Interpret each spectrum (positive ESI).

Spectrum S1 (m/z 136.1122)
(91.0547,11) <C7H7+ (loss of C2H7N)>, (121.0887,4) <C8H11N+•>, (136.1121,100) <precursor>
Call: Ion formula C9H14N+; adduct and structure open. Estimated probability 1.00. Retention 1550 s.

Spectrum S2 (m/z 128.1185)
(55.0552,5) <C4H7+ (loss of C2H7N3)>, (58.0659,4) <C3H8N+ (loss of C3H6N2)>, (70.0660,27) <C4H8N+ (loss of C2H6N2)>, (83.0611,9) <C4H7N2+ (loss of C2H7N)>, (84.0815,5) <C5H10N+ (loss of CH4N2)>, (85.0075,9), (85.0768,12) <C4H9N2+ (loss of C2H5N)>, (86.0356,13), (111.0921,100) <C6H11N2+ (loss of NH3)>, (128.1184,18) <precursor>
Call: Ion formula C6H14N3+; adduct and structure open. Estimated probability 0.99. Retention 1579 s.
Chance of each structure for C6H13N3 [M+H]+: 3-(3-aminopropylamino)propanenitrile, N#CCCNCCCN, p=0.12 | (2-methyl-1,4,5,6-tetrahydropyrimidin-6-yl)methanamine, CC1=NCCC(CN)N1, p=0.04 | not listed, p=0.84

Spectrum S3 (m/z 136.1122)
(91.0548,14) <C7H7+ (loss of C2H7N)>, (95.0611,7), (109.0767,6), (121.0890,6) <C8H11N+•>, (136.1122,100) <precursor>
Call: Ion formula C9H14N+; adduct and structure open. Estimated probability 1.00. Retention 1584 s.

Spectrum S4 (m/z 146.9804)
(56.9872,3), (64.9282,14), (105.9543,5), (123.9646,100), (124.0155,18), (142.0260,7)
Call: Not annotated. Retention 1587 s.

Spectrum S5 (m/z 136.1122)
(68.0503,5) <C4H6N+ (loss of C5H8)>, (80.1023,4), (91.0548,9) <C7H7+ (loss of C2H7N)>, (121.0892,5) <C8H11N+•>, (136.1121,100) <precursor>
Call: Ion formula C9H14N+; adduct and structure open. Estimated probability 1.00. Retention 1601 s.

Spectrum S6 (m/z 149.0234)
(65.0394,5) <C5H5+ (loss of C3O3)>, (67.0300,2), (75.9392,2), (75.9589,2), (121.0287,19) <C7H5O2+ (loss of CO)>, (121.0363,3), (121.0662,2), (121.9665,6), (149.0235,100) <precursor>
Call: Ion formula C8H5O3+; adduct and structure open. Estimated probability 1.00. Retention 1614 s.

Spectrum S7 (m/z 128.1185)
(58.0660,6) <C3H8N+ (loss of C3H6N2)>, (59.9314,5), (70.0660,18) <C4H8N+ (loss of C2H6N2)>, (72.0816,6) <C4H10N+ (loss of C2H4N2)>, (85.0515,10), (85.0768,10) <C4H9N2+ (loss of C2H5N)>, (86.0356,78), (86.0608,5), (111.0922,100) <C6H11N2+ (loss of NH3)>, (128.1185,23) <precursor>
Call: Ion formula C6H14N3+; adduct and structure open. Estimated probability 0.99. Retention 1622 s.
Chance of each structure for C6H13N3 [M+H]+: 3-(3-aminopropylamino)propanenitrile, N#CCCNCCCN, p=0.12 | (2-methyl-1,4,5,6-tetrahydropyrimidin-6-yl)methanamine, CC1=NCCC(CN)N1, p=0.04 | not listed, p=0.84

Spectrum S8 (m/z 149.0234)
(65.9889,2), (67.0300,3), (75.9389,3), (99.9257,3), (105.0336,4) <C7H5O+ (loss of CO2)>, (112.8864,3), (121.0289,19) <C7H5O2+ (loss of CO)>, (121.9663,4), (149.0235,100) <precursor>
Call: Ion formula C8H5O3+; adduct and structure open. Estimated probability 0.96. Retention 1625 s.

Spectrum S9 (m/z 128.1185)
(58.0661,4) <C3H8N+ (loss of C3H6N2)>, (70.0660,20) <C4H8N+ (loss of C2H6N2)>, (72.0816,6) <C4H10N+ (loss of C2H4N2)>, (83.0610,5) <C4H7N2+ (loss of C2H7N)>, (84.0815,5) <C5H10N+ (loss of CH4N2)>, (85.0075,4), (85.0770,10) <C4H9N2+ (loss of C2H5N)>, (86.0356,44), (111.0921,100) <C6H11N2+ (loss of NH3)>, (128.1183,21) <precursor>
Call: Ion formula C6H14N3+; adduct and structure open. Estimated probability 0.99. Retention 1633 s.
Chance of each structure for C6H13N3 [M+H]+: 3-(3-aminopropylamino)propanenitrile, N#CCCNCCCN, p=0.12 | (2-methyl-1,4,5,6-tetrahydropyrimidin-6-yl)methanamine, CC1=NCCC(CN)N1, p=0.04 | not listed, p=0.84

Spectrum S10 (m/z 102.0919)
(56.0504,5) <C3H6N+ (loss of C2H6O)>, (56.9658,12), (60.0566,10), (74.0609,26) <C3H8NO+ (loss of C2H4)>, (74.0973,3) <C4H12N+ (loss of CO)>, (79.0186,5), (84.0816,4) <C5H10N+ (loss of H2O)>, (88.0238,10), (97.0080,5), (102.0919,100) <precursor>
Call: Ion formula C5H12NO+; adduct and structure open. Estimated probability 0.92. Retention 1636 s.

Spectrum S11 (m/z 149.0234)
(65.0395,4) <C5H5+ (loss of C3O3)>, (67.0301,3), (98.0799,2), (121.0286,17) <C7H5O2+ (loss of CO)>, (121.9663,3), (135.8814,2), (149.0235,100) <precursor>
Call: Ion formula C8H5O3+; adduct and structure open. Estimated probability 1.00. Retention 1648 s.

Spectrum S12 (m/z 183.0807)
(95.0496,5) <C6H7O+ (loss of C7H4)>, (105.0340,100) <C7H5O+ benzoyl>, (113.9640,11), (131.9743,11), (132.9589,15), (141.9590,4), (155.9743,23), (159.9688,7), (177.9567,12), (183.0801,35) <precursor>
Call: Best structure, with high confidence: Benzophenone, O=C(c1ccccc1)c1ccccc1 (C13H10O, [M+H]+). Estimated probability 0.94. Retention 1649 s.
Chance of each structure for C13H10O [M+H]+: Benzophenone, O=C(c1ccccc1)c1ccccc1, p=0.94 | not listed, p=0.06

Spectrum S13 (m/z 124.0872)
(54.0347,2) <C3H4N+ (loss of C3H6N2)>, (55.9353,2), (56.0505,2) <C3H6N+ (loss of C3H4N2)>, (71.0612,2) <C3H7N2+ (loss of C3H3N)>, (80.0500,1) <C5H6N+ (loss of CH4N2)>, (81.0457,2) <C4H5N2+ (loss of C2H5N)>, (83.0611,11) <C4H7N2+ (loss of C2H3N)>, (97.0765,2) <C5H9N2+ (loss of HCN)>, (107.0607,3) <C6H7N2+ (loss of NH3)>, (124.0872,100) <precursor>
Call: Ion formula C6H10N3+; adduct and structure open. Estimated probability 1.00. Retention 1649 s.

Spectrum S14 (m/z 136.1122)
(74.8805,3), (91.0551,8) <C7H7+ (loss of C2H7N)>, (95.0724,4), (96.0691,5), (121.0889,7) <C8H11N+•>, (136.1121,100) <precursor>
Call: Ion formula C9H14N+; adduct and structure open. Estimated probability 1.00. Retention 1659 s.

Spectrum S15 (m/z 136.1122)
(75.9410,4), (91.0548,10) <C7H7+ (loss of C2H7N)>, (126.9558,4), (136.1121,100) <precursor>
Call: Ion formula C9H14N+; adduct and structure open. Estimated probability 1.00. Retention 1674 s.

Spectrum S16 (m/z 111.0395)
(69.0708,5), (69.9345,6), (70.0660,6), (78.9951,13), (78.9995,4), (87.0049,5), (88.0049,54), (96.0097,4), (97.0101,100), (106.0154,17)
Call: Unknown. Retention 1682 s.

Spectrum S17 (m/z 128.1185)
(70.0660,21) <C4H8N+ (loss of C2H6N2)>, (72.0817,5) <C4H10N+ (loss of C2H4N2)>, (83.0611,10) <C4H7N2+ (loss of C2H7N)>, (84.0815,5) <C5H10N+ (loss of CH4N2)>, (85.0076,6), (85.0767,9) <C4H9N2+ (loss of C2H5N)>, (86.0355,17), (86.0608,5), (111.0921,100) <C6H11N2+ (loss of NH3)>, (128.1184,20) <precursor>
Call: Ion formula C6H14N3+; adduct and structure open. Estimated probability 0.99. Retention 1688 s.
Chance of each structure for C6H13N3 [M+H]+: 3-(3-aminopropylamino)propanenitrile, N#CCCNCCCN, p=0.12 | (2-methyl-1,4,5,6-tetrahydropyrimidin-6-yl)methanamine, CC1=NCCC(CN)N1, p=0.04 | not listed, p=0.84

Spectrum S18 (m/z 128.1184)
(58.0662,5) <C3H8N+ (loss of C3H6N2)>, (68.0503,5) <C4H6N+ (loss of C2H8N2)>, (70.0659,20) <C4H8N+ (loss of C2H6N2)>, (72.0815,7) <C4H10N+ (loss of C2H4N2)>, (83.0610,6) <C4H7N2+ (loss of C2H7N)>, (85.0074,6), (85.0766,8) <C4H9N2+ (loss of C2H5N)>, (86.0355,43), (111.0920,100) <C6H11N2+ (loss of NH3)>, (128.1182,20) <precursor>
Call: Ion formula C6H14N3+; adduct and structure open. Estimated probability 0.99. Retention 1701 s.
Chance of each structure for C6H13N3 [M+H]+: 3-(3-aminopropylamino)propanenitrile, N#CCCNCCCN, p=0.12 | (2-methyl-1,4,5,6-tetrahydropyrimidin-6-yl)methanamine, CC1=NCCC(CN)N1, p=0.04 | not listed, p=0.84

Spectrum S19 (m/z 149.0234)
(65.0394,3) <C5H5+ (loss of C3O3)>, (67.0299,8), (75.9386,3), (93.0342,3) <C6H5O+ (loss of C2O2)>, (93.0701,2), (105.0342,4) <C7H5O+ (loss of CO2)>, (121.0286,17) <C7H5O2+ (loss of CO)>, (121.9665,4), (122.0715,3), (149.0235,100) <precursor>
Call: Ion formula C8H5O3+; adduct and structure open. Estimated probability 0.98. Retention 1704 s.

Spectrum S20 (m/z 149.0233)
(65.0393,4) <C5H5+ (loss of C3O3)>, (67.0301,3), (121.0286,25) <C7H5O2+ (loss of CO)>, (126.8825,4), (149.0235,100) <precursor>
Call: Ion formula C8H5O3+; adduct and structure open. Estimated probability 1.00. Retention 1715 s.

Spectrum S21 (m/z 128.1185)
(58.0661,6) <C3H8N+ (loss of C3H6N2)>, (70.0661,17) <C4H8N+ (loss of C2H6N2)>, (83.0610,5) <C4H7N2+ (loss of C2H7N)>, (83.0862,7), (85.0075,8), (85.0766,8) <C4H9N2+ (loss of C2H5N)>, (86.0356,33), (86.0605,6), (111.0921,100) <C6H11N2+ (loss of NH3)>, (128.1185,19) <precursor>
Call: Ion formula C6H14N3+; adduct and structure open. Estimated probability 0.99. Retention 1716 s.
Chance of each structure for C6H13N3 [M+H]+: 3-(3-aminopropylamino)propanenitrile, N#CCCNCCCN, p=0.12 | (2-methyl-1,4,5,6-tetrahydropyrimidin-6-yl)methanamine, CC1=NCCC(CN)N1, p=0.04 | not listed, p=0.84

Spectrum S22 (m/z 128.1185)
(58.0661,7) <C3H8N+ (loss of C3H6N2)>, (70.0660,21) <C4H8N+ (loss of C2H6N2)>, (83.0611,6) <C4H7N2+ (loss of C2H7N)>, (84.0816,5) <C5H10N+ (loss of CH4N2)>, (85.0076,8), (85.0766,9) <C4H9N2+ (loss of C2H5N)>, (86.0357,17), (94.0126,4), (111.0921,100) <C6H11N2+ (loss of NH3)>, (128.1184,19) <precursor>
Call: Ion formula C6H14N3+; adduct and structure open. Estimated probability 1.00. Retention 1729 s.
Chance of each structure for C6H13N3 [M+H]+: (2-methyl-1,4,5,6-tetrahydropyrimidin-6-yl)methanamine, CC1=NCCC(CN)N1, p=0.06 | 3-(3-aminopropylamino)propanenitrile, N#CCCNCCCN, p=0.06 | not listed, p=0.88

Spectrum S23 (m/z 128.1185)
(70.0661,20) <C4H8N+ (loss of C2H6N2)>, (83.0612,6) <C4H7N2+ (loss of C2H7N)>, (84.0815,7) <C5H10N+ (loss of CH4N2)>, (85.0075,10), (85.0767,10) <C4H9N2+ (loss of C2H5N)>, (86.0356,35), (86.0605,6), (94.0126,7), (111.0921,100) <C6H11N2+ (loss of NH3)>, (128.1183,21) <precursor>
Call: Ion formula C6H14N3+; adduct and structure open. Estimated probability 0.99. Retention 1740 s.
Chance of each structure for C6H13N3 [M+H]+: 3-(3-aminopropylamino)propanenitrile, N#CCCNCCCN, p=0.12 | (2-methyl-1,4,5,6-tetrahydropyrimidin-6-yl)methanamine, CC1=NCCC(CN)N1, p=0.04 | not listed, p=0.84

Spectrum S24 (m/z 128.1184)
(58.0660,9) <C3H8N+ (loss of C3H6N2)>, (70.0660,21) <C4H8N+ (loss of C2H6N2)>, (83.0611,11) <C4H7N2+ (loss of C2H7N)>, (84.0813,6) <C5H10N+ (loss of CH4N2)>, (85.0073,11), (85.0516,5), (85.0766,10) <C4H9N2+ (loss of C2H5N)>, (86.0356,61), (111.0920,100) <C6H11N2+ (loss of NH3)>, (128.1181,21) <precursor>
Call: Ion formula C6H14N3+; adduct and structure open. Estimated probability 0.99. Retention 1752 s.
Chance of each structure for C6H13N3 [M+H]+: 3-(3-aminopropylamino)propanenitrile, N#CCCNCCCN, p=0.12 | (2-methyl-1,4,5,6-tetrahydropyrimidin-6-yl)methanamine, CC1=NCCC(CN)N1, p=0.04 | not listed, p=0.84

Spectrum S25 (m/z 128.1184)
(70.0661,14) <C4H8N+ (loss of C2H6N2)>, (83.0613,7) <C4H7N2+ (loss of C2H7N)>, (83.0862,5), (84.0815,7) <C5H10N+ (loss of CH4N2)>, (85.0075,10), (85.0768,9) <C4H9N2+ (loss of C2H5N)>, (86.0356,18), (94.0126,9), (111.0921,100) <C6H11N2+ (loss of NH3)>, (128.1185,18) <precursor>
Call: Ion formula C6H14N3+; adduct and structure open. Estimated probability 0.99. Retention 1763 s.
Chance of each structure for C6H13N3 [M+H]+: 3-(3-aminopropylamino)propanenitrile, N#CCCNCCCN, p=0.12 | (2-methyl-1,4,5,6-tetrahydropyrimidin-6-yl)methanamine, CC1=NCCC(CN)N1, p=0.04 | not listed, p=0.84

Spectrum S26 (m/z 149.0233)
(65.0394,6) <C5H5+ (loss of C3O3)>, (67.0299,6), (96.9961,3), (105.0345,3) <C7H5O+ (loss of CO2)>, (121.0291,23) <C7H5O2+ (loss of CO)>, (121.0376,4), (121.9668,5), (142.9244,3), (149.0237,100) <precursor>
Call: Ion formula C8H5O3+; adduct and structure open. Estimated probability 1.00. Retention 1772 s.

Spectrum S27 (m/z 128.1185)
(70.0659,23) <C4H8N+ (loss of C2H6N2)>, (72.0817,9) <C4H10N+ (loss of C2H4N2)>, (83.0613,5) <C4H7N2+ (loss of C2H7N)>, (85.0075,8), (85.0767,7) <C4H9N2+ (loss of C2H5N)>, (86.0356,20), (86.0608,5), (94.0127,8), (111.0921,100) <C6H11N2+ (loss of NH3)>, (128.1185,20) <precursor>
Call: Ion formula C6H14N3+; adduct and structure open. Estimated probability 0.99. Retention 1774 s.
Chance of each structure for C6H13N3 [M+H]+: 3-(3-aminopropylamino)propanenitrile, N#CCCNCCCN, p=0.12 | (2-methyl-1,4,5,6-tetrahydropyrimidin-6-yl)methanamine, CC1=NCCC(CN)N1, p=0.04 | not listed, p=0.84

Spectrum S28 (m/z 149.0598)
(67.0298,4), (69.9674,4), (105.0341,59) <C7H5O+ (loss of C2H4O)>, (121.0289,27) <C7H5O2+ (loss of C2H4)>, (125.1514,5), (149.0598,100) <precursor>
Call: C9H9O2+; most likely C9H8O2 as [M+H]+. No structure assigned. Estimated probability 0.91. Retention 1777 s.
Chance of each structure for C9H8O2 [M+H]+: Vinyl benzoate, C=COC(=O)c1ccccc1, p=0.30 | 6,7-didehydro-3,4-dihydro-2H-benzo[b][1,4]dioxepine, c1ccc2c(c#1)OCCCO2, p=0.14 | not listed, p=0.56

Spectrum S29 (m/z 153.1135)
(69.0706,16) <C5H9+ (loss of C2H4N4)>, (93.0705,8), (95.0860,8), (97.0651,11), (110.0718,11) <C5H8N3+ (loss of C2H5N)>, (111.0799,9), (111.0921,13) <C6H11N2+ (loss of CH2N2)>, (112.0873,25) <C5H10N3+ (loss of C2H3N)>, (135.1168,18), (153.1137,100) <precursor>
Call: Ion formula C7H13N4+; adduct and structure open. Estimated probability 0.95. Retention 1781 s.

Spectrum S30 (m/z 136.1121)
(55.0548,4) <C4H7+ (loss of C5H7N)>, (80.0734,4), (91.0548,8) <C7H7+ (loss of C2H7N)>, (95.0611,6), (121.0890,6) <C8H11N+•>, (136.1121,100) <precursor>
Call: Ion formula C9H14N+; adduct and structure open. Estimated probability 1.00. Retention 1782 s.

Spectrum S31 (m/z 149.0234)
(59.9785,4), (67.0301,5), (76.0883,3), (95.0500,6), (96.9959,3), (105.0340,93) <C7H5O+ (loss of CO2)>, (111.0442,5), (121.0287,24) <C7H5O2+ (loss of CO)>, (121.9663,4), (149.0235,100) <precursor>
Call: Ion formula C8H5O3+; adduct and structure open. Estimated probability 1.00. Retention 1783 s.

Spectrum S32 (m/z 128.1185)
(58.0662,4), (70.0660,21) <C4H8N+ (loss of C2H6N2)>, (72.0817,6) <C4H10N+ (loss of C2H4N2)>, (83.0611,7) <C4H7N2+ (loss of C2H7N)>, (84.0813,4), (85.0075,7), (85.0768,8) <C4H9N2+ (loss of C2H5N)>, (86.0357,8), (111.0921,100) <C6H11N2+ (loss of NH3)>, (128.1186,19) <precursor>
Call: Ion formula C6H14N3+; adduct and structure open. Estimated probability 0.99. Retention 1786 s.
Chance of each structure for C6H13N3 [M+H]+: 3-(3-aminopropylamino)propanenitrile, N#CCCNCCCN, p=0.12 | (2-methyl-1,4,5,6-tetrahydropyrimidin-6-yl)methanamine, CC1=NCCC(CN)N1, p=0.04 | not listed, p=0.84

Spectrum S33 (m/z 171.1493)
(55.0552,7) <C4H7+ (loss of C5H12N2O)>, (69.0708,21) <C5H9+ (loss of C4H10N2O)>, (72.0453,45) <C3H6NO+ (loss of C6H13N)>, (83.0863,19) <C6H11+ (loss of C3H8N2O)>, (89.0715,61) <C3H9N2O+ (loss of C6H10)>, (95.9623,7), (105.8922,6), (107.0864,8) <C8H11+ (loss of CH8N2O)>, (112.0510,7), (171.1492,100) <precursor>
Call: C9H19N2O+; most likely C9H18N2O as [M+H]+. No structure assigned. Estimated probability 0.96. Retention 1790 s.
Chance of each structure for C9H18N2O [M+H]+: 3-Cyclohexyl-1,1-dimethylurea, CN(C)C(=O)NC1CCCCC1, p=0.21 | not listed, p=0.79

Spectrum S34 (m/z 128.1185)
(70.0660,23) <C4H8N+ (loss of C2H6N2)>, (72.0816,7) <C4H10N+ (loss of C2H4N2)>, (83.0609,6) <C4H7N2+ (loss of C2H7N)>, (85.0075,6), (85.0517,4), (85.0767,8) <C4H9N2+ (loss of C2H5N)>, (86.0356,30), (86.0608,6), (111.0921,100) <C6H11N2+ (loss of NH3)>, (128.1184,22) <precursor>
Call: Ion formula C6H14N3+; adduct and structure open. Estimated probability 0.99. Retention 1797 s.
Chance of each structure for C6H13N3 [M+H]+: 3-(3-aminopropylamino)propanenitrile, N#CCCNCCCN, p=0.12 | (2-methyl-1,4,5,6-tetrahydropyrimidin-6-yl)methanamine, CC1=NCCC(CN)N1, p=0.04 | not listed, p=0.84

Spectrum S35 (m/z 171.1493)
(55.0553,10) <C4H7+ (loss of C5H12N2O)>, (69.0708,21) <C5H9+ (loss of C4H10N2O)>, (72.0453,49) <C3H6NO+ (loss of C6H13N)>, (83.0862,17) <C6H11+ (loss of C3H8N2O)>, (89.0718,54) <C3H9N2O+ (loss of C6H10)>, (90.9593,6), (135.1171,7), (171.1493,100) <precursor>
Call: C9H19N2O+; most likely C9H18N2O as [M+H]+. No structure assigned. Estimated probability 0.91. Retention 1801 s.
Chance of each structure for C9H18N2O [M+H]+: 3-Cyclohexyl-1,1-dimethylurea, CN(C)C(=O)NC1CCCCC1, p=0.49 | not listed, p=0.51

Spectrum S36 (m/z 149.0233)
(52.9824,2), (65.0393,4) <C5H5+ (loss of C3O3)>, (67.0305,2), (68.9763,3), (105.0340,6) <C7H5O+ (loss of CO2)>, (107.8463,2), (111.0442,4), (121.0288,18) <C7H5O2+ (loss of CO)>, (149.0235,100) <precursor>
Call: Ion formula C8H5O3+; adduct and structure open. Estimated probability 1.00. Retention 1805 s.

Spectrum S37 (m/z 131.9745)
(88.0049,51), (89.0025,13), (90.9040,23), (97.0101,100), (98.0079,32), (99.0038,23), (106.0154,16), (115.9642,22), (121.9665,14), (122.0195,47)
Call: No confident match or formula. Retention 1808 s.

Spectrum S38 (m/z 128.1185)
(58.0658,9) <C3H8N+ (loss of C3H6N2)>, (70.0659,21) <C4H8N+ (loss of C2H6N2)>, (83.0610,7) <C4H7N2+ (loss of C2H7N)>, (85.0076,8), (85.0767,14) <C4H9N2+ (loss of C2H5N)>, (86.0356,77), (86.0609,10), (94.0125,7), (111.0921,100) <C6H11N2+ (loss of NH3)>, (128.1186,23) <precursor>
Call: Ion formula C6H14N3+; adduct and structure open. Estimated probability 0.99. Retention 1808 s.
Chance of each structure for C6H13N3 [M+H]+: 3-(3-aminopropylamino)propanenitrile, N#CCCNCCCN, p=0.12 | (2-methyl-1,4,5,6-tetrahydropyrimidin-6-yl)methanamine, CC1=NCCC(CN)N1, p=0.04 | not listed, p=0.84

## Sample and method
Mass spectrometer: Q Exactive
Method: iterative inclusion list acquisition
Run type: pooled QC
Title: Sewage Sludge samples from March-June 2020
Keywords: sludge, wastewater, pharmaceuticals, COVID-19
